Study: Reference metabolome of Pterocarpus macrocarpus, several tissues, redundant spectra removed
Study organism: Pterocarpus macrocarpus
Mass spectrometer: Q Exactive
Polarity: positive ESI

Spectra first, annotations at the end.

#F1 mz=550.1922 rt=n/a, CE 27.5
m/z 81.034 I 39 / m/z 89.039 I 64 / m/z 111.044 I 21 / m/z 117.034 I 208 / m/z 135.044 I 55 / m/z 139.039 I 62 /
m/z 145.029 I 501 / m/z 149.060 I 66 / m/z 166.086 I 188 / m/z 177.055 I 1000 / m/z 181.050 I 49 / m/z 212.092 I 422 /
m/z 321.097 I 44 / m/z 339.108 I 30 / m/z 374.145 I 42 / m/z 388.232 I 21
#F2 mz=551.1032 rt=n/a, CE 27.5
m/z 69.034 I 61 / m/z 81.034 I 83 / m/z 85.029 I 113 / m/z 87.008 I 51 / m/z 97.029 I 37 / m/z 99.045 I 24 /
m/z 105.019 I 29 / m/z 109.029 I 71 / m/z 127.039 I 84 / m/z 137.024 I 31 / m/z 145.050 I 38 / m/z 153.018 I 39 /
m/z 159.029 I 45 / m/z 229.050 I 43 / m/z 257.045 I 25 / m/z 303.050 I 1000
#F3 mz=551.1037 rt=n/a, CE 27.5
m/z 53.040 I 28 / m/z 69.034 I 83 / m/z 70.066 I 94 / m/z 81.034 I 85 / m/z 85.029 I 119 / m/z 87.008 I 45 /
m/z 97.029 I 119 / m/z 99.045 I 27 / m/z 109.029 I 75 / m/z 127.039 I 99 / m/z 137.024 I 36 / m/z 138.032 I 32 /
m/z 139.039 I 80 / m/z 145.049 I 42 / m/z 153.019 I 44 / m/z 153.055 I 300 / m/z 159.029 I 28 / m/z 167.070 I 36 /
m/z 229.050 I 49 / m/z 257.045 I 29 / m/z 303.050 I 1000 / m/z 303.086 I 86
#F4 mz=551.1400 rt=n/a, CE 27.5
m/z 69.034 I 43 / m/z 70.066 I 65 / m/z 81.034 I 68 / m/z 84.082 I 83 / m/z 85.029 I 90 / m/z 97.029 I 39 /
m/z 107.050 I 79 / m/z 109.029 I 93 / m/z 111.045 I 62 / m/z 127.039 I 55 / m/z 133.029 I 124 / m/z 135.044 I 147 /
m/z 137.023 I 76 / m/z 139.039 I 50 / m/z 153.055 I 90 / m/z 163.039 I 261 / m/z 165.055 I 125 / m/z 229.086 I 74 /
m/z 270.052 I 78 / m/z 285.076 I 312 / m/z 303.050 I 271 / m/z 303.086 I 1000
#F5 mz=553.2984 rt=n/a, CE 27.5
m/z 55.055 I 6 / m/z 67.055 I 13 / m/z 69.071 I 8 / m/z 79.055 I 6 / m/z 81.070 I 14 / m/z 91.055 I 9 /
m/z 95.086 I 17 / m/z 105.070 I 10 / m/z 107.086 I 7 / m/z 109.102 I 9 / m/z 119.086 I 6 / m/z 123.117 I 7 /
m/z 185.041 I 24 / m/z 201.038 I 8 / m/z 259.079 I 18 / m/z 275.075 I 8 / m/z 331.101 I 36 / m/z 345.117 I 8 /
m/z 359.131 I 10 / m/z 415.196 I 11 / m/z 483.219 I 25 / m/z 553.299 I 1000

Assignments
F1 (550.1922): Ion formula C26H32NO12+; adduct and structure open. Likely class: Carboxylic acids and derivatives.
Fragment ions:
  m/z 374.145 C16H24NO9+
  m/z 321.097 C16H17O7+
  m/z 212.092 C10H14NO4+
  m/z 181.050 C9H9O4+
  m/z 177.055 C10H9O3+
  m/z 166.086 C9H12NO2+
  m/z 149.060 C9H9O2+
  m/z 145.029 C9H5O2+
  m/z 139.039 C7H7O3+
  m/z 135.044 C8H7O2+
  m/z 117.034 C8H5O+
  m/z 89.039 C7H5+
F2 (551.1032): Putatively Quercetin 3-O-malonylglucoside (C24H22O15, [M+H]+): O=C(O)CC(=O)OCC1OC(Oc2c(-c3ccc(O)c(O)c3)oc3cc(O)cc(O)c3c2=O)C(O)C(O)C1O Regioisomers cannot be ruled out by MS2. Compound class: Phenylpropanoids and polyketides / Flavonoids.
Fragment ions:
  m/z 303.050 C15H11O7+
  m/z 257.045 C14H9O5+
  m/z 229.050 C13H9O4+
  m/z 159.029 C6H7O5+
  m/z 153.018 C7H5O4+
  m/z 145.050 C6H9O4+
  m/z 137.024 C7H5O3+
  m/z 127.039 C6H7O3+
  m/z 109.029 C6H5O2+
  m/z 105.019 C3H5O4+
  m/z 99.045 C5H7O2+
  m/z 97.029 C5H5O2+
  m/z 87.008 C3H3O3+
  m/z 85.029 C4H5O2+
  m/z 81.034 C5H5O+
  m/z 69.034 C4H5O+
F3 (551.1037): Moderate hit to Quercetin 3-O-malonylglucoside, O=C(O)CC(=O)OCC1OC(Oc2c(-c3ccc(O)c(O)c3)oc3cc(O)cc(O)c3c2=O)C(O)C(O)C1O; C24H22O15 as [M+H]+. The formula is firmer than the structure. Compound class: Phenylpropanoids and polyketides / Flavonoids.
Fragment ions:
  m/z 303.050 C15H11O7+
  m/z 257.045 C14H9O5+
  m/z 229.050 C13H9O4+
  m/z 159.029 C6H7O5+
  m/z 153.019 C7H5O4+
  m/z 145.049 C6H9O4+
  m/z 137.024 C7H5O3+
  m/z 127.039 C6H7O3+
  m/z 109.029 C6H5O2+
  m/z 99.045 C5H7O2+
  m/z 97.029 C5H5O2+
  m/z 87.008 C3H3O3+
  m/z 85.029 C4H5O2+
  m/z 81.034 C5H5O+
  m/z 69.034 C4H5O+
  m/z 53.040 C4H5+
F4 (551.1400): Likely formula C25H26O14 ([M+H]+, ion C25H27O14+).
Fragment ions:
  m/z 303.086 C16H15O6+
  m/z 303.050 C15H11O7+
  m/z 285.076 C16H13O5+
  m/z 229.086 C14H13O3+
  m/z 165.055 C9H9O3+
  m/z 163.039 C9H7O3+
  m/z 153.055 C8H9O3+
  m/z 139.039 C7H7O3+
  m/z 137.023 C7H5O3+
  m/z 135.044 C8H7O2+
  m/z 133.029 C8H5O2+
  m/z 127.039 C6H7O3+
  m/z 111.045 C6H7O2+
  m/z 109.029 C6H5O2+
  m/z 107.050 C7H7O+
  m/z 85.029 C4H5O2+
  m/z 81.034 C5H5O+
  m/z 69.034 C4H5O+
F5 (553.2984): Likely formula C27H46O10 ([M+Na]+, ion C27H46NaO10+).
Fragment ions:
  m/z 553.299 precursor
  m/z 415.196 C18H32NaO9+
  m/z 359.131 C14H24NaO9+
  m/z 345.117 C13H22NaO9+
  m/z 331.101 C12H20NaO9+
  m/z 275.075 C9H16NaO8+
  m/z 259.079 C9H16NaO7+
  m/z 201.038 C6H10NaO6+
  m/z 123.117 C9H15+
  m/z 119.086 C9H11+
  m/z 109.102 C8H13+
  m/z 107.086 C8H11+
  m/z 105.070 C8H9+
  m/z 95.086 C7H11+
  m/z 91.055 C7H7+
  m/z 81.070 C6H9+
  m/z 79.055 C6H7+
  m/z 69.071 C5H9+
  m/z 67.055 C5H7+
  m/z 55.055 C4H7+
